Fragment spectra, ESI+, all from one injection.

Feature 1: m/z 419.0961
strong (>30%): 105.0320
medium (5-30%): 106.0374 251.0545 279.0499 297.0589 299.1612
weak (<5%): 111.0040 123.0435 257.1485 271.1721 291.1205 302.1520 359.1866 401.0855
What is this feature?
The ion is C20H19O10+. Likely class: Organooxygen compounds. (p = 0.99). Retention 208 s.
Peak assignments: 105.0320: C7H5O+; 251.0545: C12H11O6+ loss of C8H8O4; 279.0499: C13H11O7+ loss of C7H8O3; 297.0589: C13H13O8+ loss of C7H6O2; 401.0855: C20H17O9+ loss of H2O

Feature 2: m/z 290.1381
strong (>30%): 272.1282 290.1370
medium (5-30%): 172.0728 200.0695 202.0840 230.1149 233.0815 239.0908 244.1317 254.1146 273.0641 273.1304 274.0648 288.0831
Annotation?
Ion C16H20NO4+, likely [M+H]+ of C16H19NO4; structure open. (p = 0.96). Retention 215 s.
Peak assignments: 200.0695: C12H10NO2+ loss of C4H10O2; 202.0840: C12H12NO2+ loss of C4H8O2; 230.1149: C14H16NO2+ loss of C2H4O2; 244.1317: C15H18NO2+ loss of CH2O2; 254.1146: C16H16NO2+ loss of 2 H2O; 272.1282: C16H18NO3+ loss of H2O; 290.1370: precursor
Ranked candidates for C16H19NO4 [M+H]+: COc1c(CC(=O)C(C)(C)O)c(=O)n(C)c2ccccc12 (in silico) 0.16; none of these 0.84

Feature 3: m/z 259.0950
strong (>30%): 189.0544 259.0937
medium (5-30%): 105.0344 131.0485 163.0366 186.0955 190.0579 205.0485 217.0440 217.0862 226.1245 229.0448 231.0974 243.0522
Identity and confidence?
Ion C15H15O4+, likely [M+H]+ of C15H14O4; structure open. (p = 0.95). Retention 219 s.
Peak assignments: 131.0485: C9H7O+ loss of C6H8O3; 163.0366: C9H7O3+ loss of C6H8O; 189.0544: C11H9O3+ loss of C4H6O; 205.0485: C11H9O4+ loss of C4H6; 217.0862: C13H13O3+ loss of C2H2O; 259.0937: precursor
Ranked candidates for C15H14O4 [M+H]+: 2-(7-methoxy-2-oxochromen-8-yl)-3-methylbut-2-enal, COc1ccc2ccc(=O)oc2c1C(C=O)=C(C)C 0.31; none of these 0.69

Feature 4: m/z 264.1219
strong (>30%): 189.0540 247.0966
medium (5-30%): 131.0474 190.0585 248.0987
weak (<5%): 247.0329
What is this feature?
The ion is C14H18NO4+. Likely class: Coumarins and derivatives. (p = 1.00). Retention 226 s.
Peak assignments: 131.0474: C9H7O+ loss of C5H11NO3; 189.0540: C11H9O3+ loss of C3H9NO; 247.0966: C14H15O4+ loss of NH3

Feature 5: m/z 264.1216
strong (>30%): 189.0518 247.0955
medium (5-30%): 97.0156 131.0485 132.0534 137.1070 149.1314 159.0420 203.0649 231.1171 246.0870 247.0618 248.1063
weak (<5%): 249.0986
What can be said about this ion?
The ion is C14H18NO4+. Likely class: Coumarins and derivatives. (p = 1.00). Retention 227 s.
Peak assignments: 131.0485: C9H7O+ loss of C5H11NO3; 149.1314: C11H17+ loss of C3HNO4; 159.0420: C10H7O2+ loss of C4H11NO2; 189.0518: C11H9O3+ loss of C3H9NO; 247.0955: C14H15O4+ loss of NH3

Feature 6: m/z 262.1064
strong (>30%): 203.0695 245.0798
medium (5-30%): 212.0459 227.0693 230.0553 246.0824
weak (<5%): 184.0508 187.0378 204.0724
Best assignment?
The ion is C14H16NO4+. (p = 1.00). Retention 231 s.
Peak assignments: 203.0695: C12H11O3+ loss of C2H5NO; 227.0693: C14H11O3+ loss of H2O + NH3; 245.0798: C14H13O4+ loss of NH3

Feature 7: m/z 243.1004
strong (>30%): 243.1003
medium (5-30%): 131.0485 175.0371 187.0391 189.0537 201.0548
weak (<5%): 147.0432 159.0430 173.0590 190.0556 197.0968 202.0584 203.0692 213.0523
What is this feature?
The ion is C15H15O3+. Likely class: Coumarins and derivatives. (p = 1.00). Retention 234 s.
Peak assignments: 131.0485: C9H7O+ loss of C6H8O2; 147.0432: C9H7O2+ loss of C6H8O; 159.0430: C10H7O2+ loss of C5H8O; 173.0590: C11H9O2+ loss of C4H6O; 175.0371: C10H7O3+ loss of C5H8; 187.0391: C11H7O3+ loss of C4H8; 189.0537: C11H9O3+ loss of C4H6; 201.0548: C12H9O3+ loss of C3H6; 203.0692: C12H11O3+ loss of C3H4; 213.0523: C13H9O3+ loss of C2H6; 243.1003: precursor

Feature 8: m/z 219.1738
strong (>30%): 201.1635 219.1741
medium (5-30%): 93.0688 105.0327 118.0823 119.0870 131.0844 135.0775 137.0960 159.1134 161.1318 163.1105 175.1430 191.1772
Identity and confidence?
The ion is C15H23O+. (p = 1.00). Retention 235 s.
Peak assignments: 93.0688: C7H9+ loss of C8H14O; 105.0327: C7H5O+ loss of C8H18; 131.0844: C10H11+ loss of C5H12O; 137.0960: C9H13O+ loss of C6H10; 161.1318: C12H17+ loss of C3H6O; 163.1105: C11H15O+ loss of C4H8; 191.1772: C14H23+ loss of CO; 201.1635: C15H21+ loss of H2O; 219.1741: precursor

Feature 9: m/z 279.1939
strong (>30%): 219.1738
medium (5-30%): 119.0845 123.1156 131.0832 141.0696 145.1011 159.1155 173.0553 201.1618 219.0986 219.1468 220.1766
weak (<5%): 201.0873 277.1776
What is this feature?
The ion is C17H27O3+. (p = 1.00). Retention 237 s.
Peak assignments: 119.0845: C9H11+ loss of C8H16O3; 123.1156: C9H15+ loss of C8H12O3; 131.0832: C10H11+ loss of C7H16O3; 141.0696: C11H9+ loss of C6H18O3; 145.1011: C11H13+ loss of C6H14O3; 159.1155: C12H15+ loss of C5H12O3; 201.1618: C15H21+ loss of C2H6O3; 219.1738: C15H23O+ loss of C2H4O2

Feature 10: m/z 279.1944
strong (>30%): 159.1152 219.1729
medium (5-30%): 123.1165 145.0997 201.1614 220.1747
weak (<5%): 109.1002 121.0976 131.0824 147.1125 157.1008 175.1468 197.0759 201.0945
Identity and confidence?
The ion is C17H27O3+. (p = 1.00). Retention 238 s.
Peak assignments: 109.1002: C8H13+ loss of C9H14O3; 123.1165: C9H15+ loss of C8H12O3; 145.0997: C11H13+ loss of C6H14O3; 159.1152: C12H15+ loss of C5H12O3; 175.1468: C13H19+ loss of C4H8O3; 201.1614: C15H21+ loss of C2H6O3; 219.1729: C15H23O+ loss of C2H4O2

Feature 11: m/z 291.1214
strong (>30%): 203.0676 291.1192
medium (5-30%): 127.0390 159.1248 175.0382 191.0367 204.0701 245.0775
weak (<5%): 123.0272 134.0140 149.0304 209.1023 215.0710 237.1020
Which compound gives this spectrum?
Ion C16H19O5+, likely [M+H]+ of C16H18O5; structure open. (p = 0.96). Retention 238 s.
Peak assignments: 123.0272: C3H7O5+ loss of C13H12; 127.0390: C6H7O3+ loss of C10H12O2; 175.0382: C10H7O3+ loss of C6H12O2; 203.0676: C12H11O3+ loss of C4H8O2; 245.0775: C14H13O4+ loss of C2H6O; 291.1192: precursor
Ranked candidates for C16H18O5 [M+H]+: CCOC1c2c(ccc3ccc(=O)oc23)OC(C)(C)C1O 0.38; none of these 0.62

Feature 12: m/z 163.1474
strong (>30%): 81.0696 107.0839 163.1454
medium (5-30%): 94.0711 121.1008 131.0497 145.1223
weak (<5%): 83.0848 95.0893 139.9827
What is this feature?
The ion is C12H19+. (p = 1.00). Retention 255 s.
Peak assignments: 81.0696: C6H9+ loss of C6H10; 83.0848: C6H11+ loss of C6H8; 107.0839: C8H11+ loss of C4H8; 121.1008: C9H13+ loss of C3H6; 163.1454: precursor

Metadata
Organism or sample type: Citrus sinensis
MS platform: maXis 4G
Study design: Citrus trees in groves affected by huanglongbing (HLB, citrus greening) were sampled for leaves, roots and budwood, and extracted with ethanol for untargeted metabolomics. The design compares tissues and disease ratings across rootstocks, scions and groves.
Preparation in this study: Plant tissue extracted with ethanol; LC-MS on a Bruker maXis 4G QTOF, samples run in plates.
This injection: strain: Valencia; genotype: rootstock: Swingle; material: Leaf; hlb disease rating: 5
Study: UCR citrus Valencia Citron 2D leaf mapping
